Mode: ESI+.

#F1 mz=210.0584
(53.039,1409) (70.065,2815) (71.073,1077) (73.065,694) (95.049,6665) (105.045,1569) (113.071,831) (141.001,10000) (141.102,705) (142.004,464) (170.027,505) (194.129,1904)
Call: Composition C10H12NO2S+; not identified further. It comes off at 0.5 min.
Assigned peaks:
  53.039 = C4H5+ loss of C6H7NO2S
  70.065 = C4H8N+ loss of C6H4O2S
  73.065 = C4H9O+ loss of C6H3NOS
  95.049 = C6H7O+ loss of C4H5NOS
  141.001 = C6H5O2S+ loss of C4H7N
  170.027 = C7H8NO2S+ loss of C3H4
Ranked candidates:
  30% 1-(benzenesulfonyl)pyrrolidin-2-ol, O=S(=O)(c1ccccc1)N1CCCC1O as [M+H-H2O]+
  13% 1-(benzenesulfonyl)-2,5-dihydropyrrole, O=S(=O)(c1ccccc1)N1CC=CC1 as [M+H]+
  57% other

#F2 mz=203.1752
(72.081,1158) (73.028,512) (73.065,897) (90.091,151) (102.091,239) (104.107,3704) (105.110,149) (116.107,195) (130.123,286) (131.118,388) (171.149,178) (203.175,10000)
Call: Composition C10H23N2O2+; not identified further. It comes off at 0.5 min.
Assigned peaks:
  72.081 = C4H10N+ loss of C6H13NO2
  73.028 = C3H5O2+ loss of C7H18N2
  73.065 = C4H9O+ loss of C6H14N2O
  90.091 = C4H12NO+ loss of C6H11NO
  102.091 = C5H12NO+ loss of C5H11NO
  104.107 = C5H14NO+ loss of C5H9NO
  116.107 = C6H14NO+ loss of C4H9NO
  130.123 = C7H16NO+ loss of C3H7NO
  131.118 = C6H15N2O+ loss of C4H8O
  171.149 = C9H19N2O+ loss of CH4O
  203.175 = precursor
Ranked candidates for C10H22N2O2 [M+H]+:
  7% N-(1-methoxypropan-2-yl)-N-methyl-2-(propylamino)acetamide, CCCNCC(=O)N(C)C(C)COC
  6% COCC(C)N=CN(C)C(C)COC (in silico)
  87% other

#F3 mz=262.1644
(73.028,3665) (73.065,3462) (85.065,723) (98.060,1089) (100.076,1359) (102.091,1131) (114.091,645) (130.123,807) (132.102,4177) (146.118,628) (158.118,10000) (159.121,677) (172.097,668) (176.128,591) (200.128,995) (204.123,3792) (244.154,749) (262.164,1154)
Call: Composition C12H24NO5+; not identified further. It comes off at 0.6 min.
Assigned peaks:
  73.028 = C3H5O2+ loss of C9H19NO3
  73.065 = C4H9O+ loss of C8H15NO4
  85.065 = C5H9O+ loss of C7H15NO4
  98.060 = C5H8NO+ loss of C7H16O4
  100.076 = C5H10NO+ loss of C7H14O4
  102.091 = C5H12NO+ loss of C7H12O4
  114.091 = C6H12NO+ loss of C6H12O4
  130.123 = C7H16NO+ loss of C5H8O4
  132.102 = C6H14NO2+ loss of C6H10O3
  146.118 = C7H16NO2+ loss of C5H8O3
  158.118 = C8H16NO2+ loss of C4H8O3
  172.097 = C8H14NO3+ loss of C4H10O2
  176.128 = C8H18NO3+ loss of C4H6O2
  200.128 = C10H18NO3+ loss of C2H6O2
  204.123 = C9H18NO4+ loss of C3H6O
  244.154 = C12H22NO4+ loss of H2O
  262.164 = precursor

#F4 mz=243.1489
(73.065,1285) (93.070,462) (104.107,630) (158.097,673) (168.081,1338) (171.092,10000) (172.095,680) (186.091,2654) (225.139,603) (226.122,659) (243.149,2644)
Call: Likely formula C15H18N2O ([M+H]+, ion C15H19N2O+). It comes off at 0.9 min.
Assigned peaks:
  73.065 = C4H9O+ loss of C11H10N2
  93.070 = C7H9+ loss of C8H10N2O
  104.107 = C5H14NO+ loss of C10H5N
  158.097 = C11H12N+ loss of C4H7NO
  168.081 = C12H10N+ loss of C3H9NO
  171.092 = C11H11N2+ loss of C4H8O
  186.091 = C12H12NO+ loss of C3H7N
  225.139 = C15H17N2+ loss of H2O
  226.122 = C15H16NO+ loss of NH3
  243.149 = precursor

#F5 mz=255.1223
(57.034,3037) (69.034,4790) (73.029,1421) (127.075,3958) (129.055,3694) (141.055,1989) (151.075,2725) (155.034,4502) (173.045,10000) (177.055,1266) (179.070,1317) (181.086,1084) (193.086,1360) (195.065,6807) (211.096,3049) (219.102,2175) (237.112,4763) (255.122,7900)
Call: Likely formula C13H18O5 ([M+H]+, ion C13H19O5+). It comes off at 0.9 min.
Assigned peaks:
  57.034 = C3H5O+ loss of C10H14O4
  69.034 = C4H5O+ loss of C9H14O4
  73.029 = C3H5O2+ loss of C10H14O3
  127.075 = C7H11O2+ loss of C6H8O3
  129.055 = C6H9O3+ loss of C7H10O2
  141.055 = C7H9O3+ loss of C6H10O2
  151.075 = C9H11O2+ loss of C4H8O3
  155.034 = C7H7O4+ loss of C6H12O
  173.045 = C7H9O5+ loss of C6H10
  177.055 = C10H9O3+ loss of C3H10O2
  179.070 = C10H11O3+ loss of C3H8O2
  181.086 = C10H13O3+ loss of C3H6O2
  193.086 = C11H13O3+ loss of C2H6O2
  195.065 = C10H11O4+ loss of C3H8O
  211.096 = C11H15O4+ loss of C2H4O
  219.102 = C13H15O3+ loss of 2 H2O
  237.112 = C13H17O4+ loss of H2O
  255.122 = precursor

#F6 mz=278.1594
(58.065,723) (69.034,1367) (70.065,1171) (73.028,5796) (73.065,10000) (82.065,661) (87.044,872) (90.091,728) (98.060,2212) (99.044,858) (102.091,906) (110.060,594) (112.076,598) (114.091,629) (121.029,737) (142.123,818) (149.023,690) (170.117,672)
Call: Composition C12H24NO6+; not identified further. It comes off at 1.1 min.
Assigned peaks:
  58.065 = C3H8N+
  69.034 = C4H5O+
  70.065 = C4H8N+
  73.028 = C3H5O2+
  73.065 = C4H9O+
  82.065 = C5H8N+ loss of C7H16O6
  87.044 = C4H7O2+ loss of C8H17NO4
  90.091 = C4H12NO+ loss of C8H12O5
  98.060 = C5H8NO+ loss of C7H16O5
  99.044 = C5H7O2+ loss of C7H17NO4
  102.091 = C5H12NO+ loss of C7H12O5
  110.060 = C6H8NO+ loss of C6H16O5
  112.076 = C6H10NO+ loss of C6H14O5
  114.091 = C6H12NO+ loss of C6H12O5
  121.029 = C7H5O2+ loss of C5H19NO4
  142.123 = C8H16NO+ loss of C4H8O5
  149.023 = C8H5O3+ loss of C4H19NO3
  170.117 = C9H16NO2+ loss of C3H8O4

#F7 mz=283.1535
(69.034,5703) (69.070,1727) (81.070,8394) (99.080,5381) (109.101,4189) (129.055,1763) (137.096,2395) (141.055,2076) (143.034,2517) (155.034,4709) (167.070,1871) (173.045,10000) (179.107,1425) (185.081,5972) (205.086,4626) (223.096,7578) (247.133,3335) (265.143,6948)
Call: Composition C15H23O5+; not identified further. It comes off at 1.1 min.
Assigned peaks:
  69.034 = C4H5O+
  69.070 = C5H9+
  81.070 = C6H9+
  99.080 = C6H11O+ loss of C9H12O4
  109.101 = C8H13+ loss of C7H10O5
  129.055 = C6H9O3+ loss of C9H14O2
  137.096 = C9H13O+ loss of C6H10O4
  141.055 = C7H9O3+ loss of C8H14O2
  143.034 = C6H7O4+ loss of C9H16O
  155.034 = C7H7O4+ loss of C8H16O
  167.070 = C9H11O3+ loss of C6H12O2
  173.045 = C7H9O5+ loss of C8H14
  179.107 = C11H15O2+ loss of C4H8O3
  185.081 = C9H13O4+ loss of C6H10O
  205.086 = C12H13O3+ loss of C3H10O2
  223.096 = C12H15O4+ loss of C3H8O
  247.133 = C15H19O3+ loss of 2 H2O
  265.143 = C15H21O4+ loss of H2O

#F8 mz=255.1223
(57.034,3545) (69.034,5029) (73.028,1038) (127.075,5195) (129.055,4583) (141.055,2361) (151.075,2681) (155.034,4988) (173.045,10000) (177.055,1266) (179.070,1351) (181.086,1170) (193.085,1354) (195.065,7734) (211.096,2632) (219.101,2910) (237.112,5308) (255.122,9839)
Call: Likely formula C13H18O5 ([M+H]+, ion C13H19O5+). It comes off at 1.3 min.
Assigned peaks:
  57.034 = C3H5O+ loss of C10H14O4
  69.034 = C4H5O+ loss of C9H14O4
  73.028 = C3H5O2+ loss of C10H14O3
  127.075 = C7H11O2+ loss of C6H8O3
  129.055 = C6H9O3+ loss of C7H10O2
  141.055 = C7H9O3+ loss of C6H10O2
  151.075 = C9H11O2+ loss of C4H8O3
  155.034 = C7H7O4+ loss of C6H12O
  173.045 = C7H9O5+ loss of C6H10
  177.055 = C10H9O3+ loss of C3H10O2
  179.070 = C10H11O3+ loss of C3H8O2
  181.086 = C10H13O3+ loss of C3H6O2
  193.085 = C11H13O3+ loss of C2H6O2
  195.065 = C10H11O4+ loss of C3H8O
  211.096 = C11H15O4+ loss of C2H4O
  219.101 = C13H15O3+ loss of 2 H2O
  237.112 = C13H17O4+ loss of H2O
  255.122 = precursor

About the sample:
Species: Aspergillus sp.
Acquired on: LTQ Orbitrap XL
Strain: MEXU 27854
Genome: JAGMTT000000000
Study: Acapulco Bay Aspergillus sp ACA9 for publication
Tags: Marine Fungi, Dioxomorpholines, BGC
